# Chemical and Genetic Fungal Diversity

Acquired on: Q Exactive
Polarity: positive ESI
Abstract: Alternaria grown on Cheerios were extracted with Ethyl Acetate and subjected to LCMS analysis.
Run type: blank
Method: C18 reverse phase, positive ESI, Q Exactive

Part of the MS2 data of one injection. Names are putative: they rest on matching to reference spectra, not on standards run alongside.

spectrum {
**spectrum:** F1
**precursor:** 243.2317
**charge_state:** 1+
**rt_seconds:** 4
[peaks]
- 55.0545 = 26.8 [C4H7+ loss of C11H24O2]
- 57.0702 = 100.0 [C4H9+ loss of C11H22O2]
- 67.0543 = 25.6 [C5H7+ loss of C10H24O2]
- 69.0699 = 47.6 [C5H9+ loss of C10H22O2]
- 71.0492 = 10.0 [C4H7O+ loss of C11H24O]
- 71.0855 = 49.7 [C5H11+ loss of C10H20O2]
- 81.0699 = 57.5 [C6H9+ loss of C9H22O2]
- 83.0854 = 25.3 [C6H11+ loss of C9H20O2]
- 85.0646 = 10.0
- 85.1010 = 20.0 [C6H13+ loss of C9H18O2]
- 89.0597 = 20.5
- 95.0855 = 73.6 [C7H11+ loss of C8H20O2]
- 97.1011 = 19.8 [C7H13+ loss of C8H18O2]
- 99.0806 = 17.8
- 103.0753 = 21.2 [C5H11O2+ loss of C10H20]
- 105.0699 = 11.4
- 109.1011 = 22.5
- 121.1013 = 10.1
- 133.1009 = 9.9
- 159.1161 = 9.2
- 187.1481 = 34.9
- 243.2325 = 20.3 [C15H31O2+ (precursor)]
}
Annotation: [M+H]+ of C15H30O2. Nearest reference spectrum Pentadecanoic acid, CCCCCCCCCCCCCCC(=O)O; the fit is partial, so an isomer is as likely. Lipid shorthand: FA 15:0. Chain, branch and double-bond positions are not determined. Compound class: Fatty Acyls.

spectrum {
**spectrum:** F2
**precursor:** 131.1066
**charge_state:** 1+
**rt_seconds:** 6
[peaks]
- 55.0545 = 34.5 [C4H7+ loss of C3H8O2]
- 57.0338 = 21.2 [C3H5O+ loss of C4H10O]
- 57.0702 = 23.1 [C4H9+ loss of C3H6O2]
- 59.0494 = 12.8 [C3H7O+ loss of C4H8O]
- 67.0543 = 31.1 [C5H7+ loss of C2H8O2]
- 69.0700 = 62.9 [C5H9+ loss of C2H6O2]
- 71.0492 = 23.3 [C4H7O+ loss of C3H8O]
- 74.0237 = 41.1
- 75.0441 = 16.8 [C3H7O2+ loss of C4H8]
- 83.0492 = 6.7 [C5H7O+ loss of C2H8O]
- 83.0855 = 11.4 [C6H11+ loss of CH4O2]
- 85.0285 = 24.8
- 85.0648 = 9.0 [C5H9O+ loss of C2H6O]
- 86.0966 = 8.6
- 89.0596 = 100.0
- 91.0542 = 13.7
- 95.0855 = 63.0 [C7H11+ loss of 2 H2O]
- 103.0542 = 36.2
- 103.0754 = 6.9 [C5H11O2+ loss of C2H4]
- 113.0232 = 8.0
- 113.0596 = 30.8
- 131.1066 = 20.3 [C7H15O2+ (precursor)]
}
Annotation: Ion C7H15O2+, likely [M+H]+ of C7H14O2; structure open.
Structure candidates for C7H14O2 [M+H]+, most likely first: Heptanoate, CCCCCCC(=O)O, p=0.45; other, p=0.55

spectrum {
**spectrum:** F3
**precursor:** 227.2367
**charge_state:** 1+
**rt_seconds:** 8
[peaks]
- 55.0545 = 41.2 [C4H7+ loss of C11H24O]
- 57.0701 = 50.3 [C4H9+ loss of C11H22O]
- 67.0542 = 16.9 [C5H7+ loss of C10H24O]
- 69.0699 = 100.0 [C5H9+ loss of C10H22O]
- 71.0492 = 11.6 [C4H7O+ loss of C11H24]
- 71.0855 = 32.2 [C5H11+ loss of C10H20O]
- 81.0698 = 23.2 [C6H9+ loss of C9H22O]
- 83.0854 = 79.0 [C6H11+ loss of C9H20O]
- 85.0646 = 12.3 [C5H9O+ loss of C10H22]
- 85.1011 = 14.0 [C6H13+ loss of C9H18O]
- 93.0698 = 12.5
- 95.0856 = 27.7 [C7H11+ loss of C8H20O]
- 97.0647 = 16.6
- 97.1011 = 69.0 [C7H13+ loss of C8H18O]
- 107.0852 = 13.8
- 109.1011 = 23.9 [C8H13+ loss of C7H18O]
- 111.1169 = 24.1 [C8H15+ loss of C7H16O]
- 121.1012 = 20.2
- 135.1167 = 11.7
- 186.0759 = 15.1
- 209.1170 = 9.8
- 209.1534 = 9.9
}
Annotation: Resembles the [M+H]+ spectrum of FA 16:1 (m/z 255.2319); the precursor differs by -CO. Ion C15H31O+, neutral C15H30O. The link is tentative.

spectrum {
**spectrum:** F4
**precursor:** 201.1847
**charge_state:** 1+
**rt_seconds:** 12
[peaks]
- 55.0545 = 19.6 [C4H7+ loss of C8H18O2]
- 57.0701 = 100.0 [C4H9+ loss of C8H16O2]
- 67.0544 = 22.9 [C5H7+ loss of C7H18O2]
- 69.0700 = 27.6 [C5H9+ loss of C7H16O2]
- 71.0492 = 19.8 [C4H7O+ loss of C8H18O]
- 71.0856 = 21.6 [C5H11+ loss of C7H14O2]
- 79.0542 = 17.8 [C6H7+ loss of C6H18O2]
- 81.0698 = 48.1 [C6H9+ loss of C6H16O2]
- 85.0284 = 10.6
- 85.0648 = 25.5 [C5H9O+ loss of C7H16O]
- 89.0597 = 20.8
- 93.0700 = 27.4 [C7H9+ loss of C5H16O2]
- 95.0854 = 44.0 [C7H11+ loss of C5H14O2]
- 102.0911 = 33.2
- 105.0699 = 20.5
- 109.1012 = 26.9 [C8H13+ loss of C4H12O2]
- 114.0550 = 21.6
- 119.0854 = 26.4
- 137.0963 = 19.1
- 147.0804 = 15.6
- 165.0909 = 53.3
- 183.1019 = 25.0
}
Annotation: Ion C12H25O2+, likely [M+H]+ of C12H24O2; structure open.
Structure candidates for C12H24O2 [M+H]+, most likely first: Dodecanoic acid, CCCCCCCCCCCC(=O)O, p=0.48; other, p=0.52

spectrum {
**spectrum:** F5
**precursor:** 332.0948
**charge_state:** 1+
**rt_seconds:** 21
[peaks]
- 143.0315 = 11.5 [C4H8NaO4+ loss of C7H11NO5]
- 176.0317 = 8.6
- 192.0623 = 3.1 [C8H11NNaO3+ loss of C3H8O6]
- 210.0732 = 6.0 [C8H13NNaO4+ loss of C3H6O5]
- 211.0576 = 9.7 [C8H12NaO5+ loss of C3H7NO4]
- 226.0686 = 14.6 [C8H13NNaO5+ loss of C3H6O4]
- 228.0844 = 8.3 [C8H15NNaO5+ loss of C3H4O4]
- 234.0735 = 6.8
- 236.0530 = 5.5
- 244.0781 = 3.6 [C8H15NNaO6+ loss of C3H4O3]
- 252.0841 = 8.2 [C10H15NNaO5+ loss of CH4O4]
- 254.0630 = 3.5 [C9H13NNaO6+ loss of C2H6O3]
- 268.0497 = 6.0
- 270.0943 = 4.5 [C10H17NNaO6+ loss of CH2O3]
- 272.0734 = 17.4 [C9H15NNaO7+ loss of C2H4O2]
- 286.0597 = 7.1
- 291.0640 = 5.8
- 296.0738 = 16.8
- 308.9011 = 9.2
- 314.0841 = 100.0 [C11H17NNaO8+ loss of H2O]
- 315.0873 = 6.2
- 332.0947 = 82.0 [C11H19NNaO9+ (precursor)]
}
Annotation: C11H19NO9, seen as [M+Na]+. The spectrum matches N-acetylneuraminate, CC(O)=NC1C(O)CC(O)(C(=O)O)OC1C(O)C(O)CO (MSI level 2). Compound class: Organooxygen compounds.

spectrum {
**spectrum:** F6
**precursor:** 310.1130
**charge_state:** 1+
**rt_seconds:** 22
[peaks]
- 60.0446 = 31.0 [C2H6NO+]
- 103.0389 = 20.4 [C4H7O3+]
- 112.0393 = 40.6 [C5H6NO2+ loss of C6H14O7]
- 121.0283 = 100.0 [C7H5O2+ loss of C4H15NO7]
- 130.0498 = 28.8 [C5H8NO3+ loss of C6H12O6]
- 150.0547 = 17.2 [C8H8NO2+ loss of C3H12O7]
- 151.0390 = 28.1 [C8H7O3+ loss of C3H13NO6]
- 154.0495 = 23.6 [C7H8NO3+ loss of C4H12O6]
- 167.0337 = 82.5 [C8H7O4+ loss of C3H13NO5]
- 172.0601 = 26.1 [C7H10NO4+ loss of C4H10O5]
- 178.0496 = 19.8 [C9H8NO3+ loss of C2H12O6]
- 179.0337 = 36.2 [C9H7O4+ loss of C2H13NO5]
- 196.0604 = 30.7 [C9H10NO4+ loss of C2H10O5]
- 197.0443 = 64.4 [C9H9O5+ loss of C2H11NO4]
- 212.9717 = 23.6
- 214.0708 = 22.3 [C9H12NO5+ loss of C2H8O4]
- 226.9510 = 20.2
- 230.9823 = 26.3
- 232.0814 = 32.6 [C9H14NO6+ loss of C2H6O3]
- 245.0468 = 30.9
- 274.0920 = 89.4 [C11H16NO7+ loss of 2 H2O]
- 292.1025 = 21.9 [C11H18NO8+ loss of H2O]
}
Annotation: Level 2: N-acetylneuraminate | C11H19NO9 | [M+H]+ | CC(O)=NC1C(O)CC(O)(C(=O)O)OC1C(O)C(O)CO Ambiguous: Aceneuramic acid (CC(=O)NC(C(O)CC(=O)C(=O)O)C(O)C(O)C(O)CO) fits too. Belongs to Organooxygen compounds.

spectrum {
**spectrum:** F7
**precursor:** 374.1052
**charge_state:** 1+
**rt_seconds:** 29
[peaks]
- 70.9596 = 5.8
- 70.9634 = 5.1
- 143.0316 = 9.2 [C4H8NaO4+]
- 176.0312 = 14.4 [C7H7NNaO3+ loss of C6H14O7]
- 193.0466 = 7.3
- 210.0741 = 8.7 [C8H13NNaO4+ loss of C5H8O6]
- 234.0732 = 8.5 [C10H13NNaO4+ loss of C3H8O6]
- 236.0526 = 9.2 [C9H11NNaO5+ loss of C4H10O5]
- 252.0841 = 18.4 [C10H15NNaO5+ loss of C3H6O5]
- 253.0672 = 8.2 [C10H14NaO6+ loss of C3H7NO4]
- 254.0616 = 4.7
- 254.9827 = 6.9
- 270.0947 = 8.9 [C10H17NNaO6+ loss of C3H4O4]
- 271.0954 = 4.1
- 272.9920 = 9.2
- 296.0736 = 96.4 [C11H15NNaO7+ loss of C2H6O3]
- 297.0758 = 5.2
- 314.0841 = 36.4 [C11H17NNaO8+ loss of C2H4O2]
- 329.0549 = 13.8
- 356.0946 = 100.0 [C13H19NNaO9+ loss of H2O]
- 357.0968 = 8.0
- 374.1052 = 85.8 [C13H21NNaO10+ (precursor)]
}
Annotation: Level 3: related to the [M+Na]+ ion of N-acetylneuraminate, CC(O)=NC1C(O)CC(O)(C(=O)O)OC1C(O)C(O)CO, with +C2H2O (+42.0106 Da). Ion C13H21NNaO10+, neutral C13H21NO10. The link is tentative.

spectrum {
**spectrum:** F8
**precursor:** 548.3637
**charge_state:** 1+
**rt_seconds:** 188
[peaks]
- 87.0438 = 17.0 [C4H7O2+]
- 89.0596 = 100.0 [C4H9O2+]
- 103.0389 = 26.8 [C4H7O3+]
- 133.0857 = 64.8 [C6H13O3+]
- 175.0954 = 6.1 [C8H15O4+]
- 177.1123 = 31.0 [C8H17O4+]
- 321.1549 = 5.1
- 359.8831 = 5.2
- 371.8250 = 5.2
- 503.3068 = 9.7 [C22H47O12+ loss of C2H7N]
- 548.3627 = 11.2 [C24H54NO12+ (precursor)]
}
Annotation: Ion C24H54NO12+, likely [M+NH4]+ of C24H50O12; structure open. Likely class: Organooxygen compounds.

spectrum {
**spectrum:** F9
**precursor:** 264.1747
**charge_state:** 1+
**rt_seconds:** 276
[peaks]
- 57.0702 = 7.4
- 67.0543 = 13.5
- 70.0651 = 16.9 [C4H8N+ loss of C15H14]
- 81.0698 = 16.9
- 91.0542 = 79.4 [C7H7+ loss of C12H15N]
- 95.0854 = 19.4
- 99.0439 = 6.0
- 105.0699 = 56.7 [C8H9+ loss of C11H13N]
- 109.1012 = 6.8
- 117.0698 = 53.1 [C9H9+ loss of C10H13N]
- 119.0853 = 6.7
- 121.1012 = 6.0
- 139.0388 = 22.8
- 147.1168 = 11.7
- 155.0852 = 17.5 [C12H11+ loss of C7H11N]
- 168.0780 = 41.0
- 191.0850 = 30.5 [C15H11+ loss of C4H11N]
- 203.1066 = 18.7
- 205.1009 = 7.1 [C16H13+ loss of C3H9N]
- 218.1091 = 18.6 [C17H14+•]
- 233.1323 = 100.0 [C18H17+ loss of CH5N]
- 264.1748 = 82.1 [C19H22N+ (precursor)]
}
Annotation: [M+H]+ of C19H21N. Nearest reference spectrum Nortriptyline, CNCCC=C1c2ccccc2CCc2ccccc21; the fit is partial, so an isomer is as likely. Class: Benzenoids / Dibenzocycloheptenes.

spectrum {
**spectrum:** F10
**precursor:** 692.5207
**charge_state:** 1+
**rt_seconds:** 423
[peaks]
- 56.0872 = 3.3
- 57.0702 = 22.0 [C4H9+]
- 62.0603 = 4.6 [C2H8NO+]
- 67.0544 = 14.2 [C5H7+]
- 69.0700 = 8.9 [C5H9+]
- 71.0854 = 34.5 [C5H11+]
- 81.0700 = 14.7 [C6H9+]
- 83.0855 = 14.6 [C6H11+]
- 85.1012 = 23.5 [C6H13+]
- 86.0964 = 3.9
- 95.0855 = 33.0 [C7H11+]
- 97.1012 = 5.4 [C7H13+]
- 109.1013 = 18.6 [C8H13+]
- 123.1166 = 7.9 [C9H15+]
- 184.0733 = 66.9 [C5H15NO4P+]
- 239.2379 = 5.9
- 282.2787 = 100.0 [C18H36NO+]
- 283.2824 = 6.5
- 313.2742 = 23.1 [C19H37O3+]
- 551.5034 = 98.2 [C35H67O4+ loss of C2H8NO4P]
- 552.5065 = 16.7
- 608.7563 = 4.0
}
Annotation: The ion is C37H75NO8P+. Likely class: Glycerophospholipids.

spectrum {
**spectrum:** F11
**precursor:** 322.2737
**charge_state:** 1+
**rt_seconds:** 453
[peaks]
- 57.0701 = 7.0
- 60.0446 = 100.0 [C2H6NO+]
- 67.0543 = 28.6 [C5H7+]
- 69.0699 = 13.6 [C5H9+]
- 81.0698 = 47.2 [C6H9+]
- 83.0854 = 12.1 [C6H11+]
- 93.0700 = 9.8 [C7H9+]
- 95.0855 = 39.5 [C7H11+]
- 97.1010 = 7.3 [C7H13+]
- 107.0853 = 9.7 [C8H11+]
- 109.1012 = 25.5 [C8H13+]
- 121.1013 = 11.0 [C9H13+]
- 123.1167 = 13.7 [C9H15+ loss of C11H21NO2]
- 133.1012 = 9.2 [C10H13+ loss of C10H23NO2]
- 135.1165 = 9.3 [C10H15+ loss of C10H21NO2]
- 137.1324 = 7.4 [C10H17+ loss of C10H19NO2]
- 149.1322 = 8.2 [C11H17+ loss of C9H19NO2]
- 161.1322 = 8.8 [C12H17+ loss of C8H19NO2]
- 163.1477 = 7.0 [C12H19+ loss of C8H17NO2]
- 245.2259 = 13.6 [C18H29+ loss of C2H7NO2]
- 263.2368 = 20.0 [C18H31O+ loss of C2H5NO]
- 322.2739 = 19.7 [C20H36NO2+ (precursor)]
}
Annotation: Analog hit: FA 18:2 amide of alanine | [M+H]+ | delta -30.0106 | -CH2O. Likely C20H35NO2, observed as [M+H]+. The link is tentative.

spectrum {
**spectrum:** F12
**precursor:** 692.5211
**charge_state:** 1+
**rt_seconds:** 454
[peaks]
- 55.0546 = 3.9
- 57.0702 = 32.2 [C4H9+]
- 67.0543 = 9.3 [C5H7+]
- 69.0699 = 10.3 [C5H9+]
- 71.0855 = 30.2 [C5H11+]
- 81.0698 = 15.5 [C6H9+]
- 83.0854 = 10.1 [C6H11+]
- 85.1010 = 17.3 [C6H13+]
- 95.0854 = 23.7 [C7H11+]
- 97.1011 = 4.2 [C7H13+]
- 109.1011 = 13.1 [C8H13+]
- 123.1167 = 3.9
- 137.1324 = 7.8 [C10H17+]
- 184.0731 = 9.7 [C5H15NO4P+]
- 239.2365 = 3.6
- 282.2788 = 100.0 [C18H36NO+]
- 283.2826 = 10.1
- 313.2738 = 21.4 [C19H37O3+]
- 551.4180 = 3.5
- 551.5032 = 84.7 [C35H67O4+ loss of C2H8NO4P]
- 552.5051 = 17.1
}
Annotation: The ion is C37H75NO8P+. Likely class: Glycerophospholipids.

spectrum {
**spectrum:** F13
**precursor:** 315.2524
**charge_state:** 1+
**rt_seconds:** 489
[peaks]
- 57.0701 = 3.4 [C4H9+ from *CCCC]
- 67.0543 = 3.8 [C5H7+]
- 69.0699 = 9.9 [C5H9+]
- 81.0698 = 14.6 [C6H9+]
- 93.0698 = 7.0 [C7H9+]
- 95.0854 = 5.8 [C7H11+]
- 97.0647 = 6.6 [C6H9O+]
- 97.1010 = 8.3 [C7H13+]
- 107.0855 = 4.7 [C8H11+]
- 111.1167 = 6.7 [C8H15+]
- 121.1011 = 40.9 [C9H13+ loss of C9H22O4]
- 131.0854 = 3.9 [C10H11+ loss of C8H24O4]
- 139.1116 = 69.0 [C9H15O+ loss of C9H20O3]
- 149.0959 = 9.9 [C10H13O+ loss of C8H22O3]
- 157.1221 = 9.7 [C9H17O2+ from *CCCCC(=O)OCCCC]
- 167.1063 = 6.1 [C10H15O2+ loss of C8H20O2]
- 185.1170 = 10.6 [C10H17O3+ loss of C8H18O]
- 203.1276 = 100.0 [C10H19O4+ loss of C8H16]
- 204.1308 = 6.4
- 259.1901 = 34.8 [C14H27O4+ from *OC(=O)CCCCCCCCC(=O)OCCCC]
}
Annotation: Neutral formula C18H34O4 ([M+H]+); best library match Dibutyl sebacate, SMILES CCCCOC(=O)CCCCCCCCC(=O)OCCCC. (Lipids and lipid-like molecules / Fatty Acyls)

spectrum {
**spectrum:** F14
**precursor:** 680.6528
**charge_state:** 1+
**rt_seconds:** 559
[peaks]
- 57.0702 = 9.2 [C4H9+]
- 60.0446 = 100.0 [C2H6NO+]
- 67.0543 = 11.9 [C5H7+]
- 69.0699 = 10.7 [C5H9+]
- 81.0700 = 14.6 [C6H9+]
- 83.0854 = 9.6 [C6H11+]
- 95.0855 = 22.5 [C7H11+]
- 97.1010 = 11.1 [C7H13+]
- 109.1011 = 20.9 [C8H13+]
- 264.2684 = 46.2 [C18H34N+]
- 265.2492 = 10.8
- 282.2787 = 63.9 [C18H36NO+]
- 300.2892 = 50.9 [C18H38NO2+]
- 318.3000 = 18.0 [C18H40NO3+]
- 412.1550 = 11.9
- 465.1313 = 32.7
- 609.2610 = 28.4
- 637.2905 = 9.9
- 644.6345 = 12.1 [C43H82NO2+ loss of 2 H2O]
- 662.6438 = 79.0 [C43H84NO3+ loss of H2O]
- 663.6461 = 24.0
- 680.6539 = 19.6 [C43H86NO4+ (precursor)]
}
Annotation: Ion C43H86NO4+, likely [M+H]+ of C43H85NO4; structure open.

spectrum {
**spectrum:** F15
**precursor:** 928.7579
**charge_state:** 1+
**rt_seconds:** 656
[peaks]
- 67.0543 = 71.5 [C5H7+]
- 69.0699 = 33.4 [C5H9+]
- 79.0543 = 30.6 [C6H7+]
- 81.0699 = 100.0 [C6H9+]
- 83.0855 = 29.8 [C6H11+]
- 93.0698 = 42.1 [C7H9+]
- 95.0855 = 84.6 [C7H11+]
- 107.0854 = 44.7 [C8H11+]
- 109.1011 = 52.7 [C8H13+]
- 119.0856 = 25.9 [C9H11+]
- 121.1011 = 39.6 [C9H13+]
- 123.1166 = 25.3 [C9H15+]
- 133.1010 = 27.7 [C10H13+]
- 135.1167 = 37.6 [C10H15+]
- 147.1168 = 23.9 [C11H15+]
- 149.1325 = 23.1 [C11H17+]
- 261.2211 = 31.3 [C18H29O+]
- 275.2006 = 26.2 [C18H27O2+]
- 277.2161 = 24.9 [C18H29O2+]
- 597.4868 = 23.5 [C37H66NaO4+]
- 613.4796 = 46.0 [C37H66NaO5+]
- 615.4968 = 29.2
}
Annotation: The ion is C55H103NNaO8+. Another ion of the same compound would help confirm this.

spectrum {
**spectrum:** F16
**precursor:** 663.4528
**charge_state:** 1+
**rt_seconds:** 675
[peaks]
- 57.0702 = 17.1 [C4H9+]
- 327.0779 = 22.4 [C18H16O4P+]
- 383.1400 = 58.3 [C22H24O4P+]
- 384.1432 = 7.5
- 439.2024 = 82.4 [C26H32O4P+]
- 440.2069 = 12.1
- 495.2654 = 100.0 [C30H40O4P+ loss of C12H24]
- 496.2693 = 17.5
- 551.3279 = 27.7 [C34H48O4P+ loss of C8H16]
- 552.3295 = 5.0
- 607.3903 = 17.5 [C38H56O4P+ loss of C4H8]
- 608.3936 = 3.8
- 663.4569 = 3.6 [C42H64O4P+ (precursor)]
}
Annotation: The ion is C42H64O4P+. Likely class: Organic phosphoric acids and derivatives.

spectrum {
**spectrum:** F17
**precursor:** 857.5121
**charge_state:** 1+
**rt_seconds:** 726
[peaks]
- 67.0543 = 6.0 [C5H7+]
- 69.0700 = 3.5
- 71.0854 = 4.6 [C5H11+]
- 81.0699 = 8.9 [C6H9+]
- 95.0855 = 8.5 [C7H11+]
- 109.1012 = 4.3 [C8H13+]
- 123.1167 = 3.1
- 184.0733 = 5.3
- 203.0522 = 4.0 [C6H12NaO6+]
- 265.0079 = 4.2 [C6H11NaO8P+]
- 283.0187 = 100.0 [C6H13NaO9P+]
- 324.0463 = 3.2
- 575.5018 = 10.7
- 597.4853 = 4.5
- 857.5122 = 10.9 [C43H79NaO13P+ (precursor)]
}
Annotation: Ion C43H79NaO13P+, likely [M+Na]+ of C43H79O13P; structure open. Likely class: Glycerophospholipids.
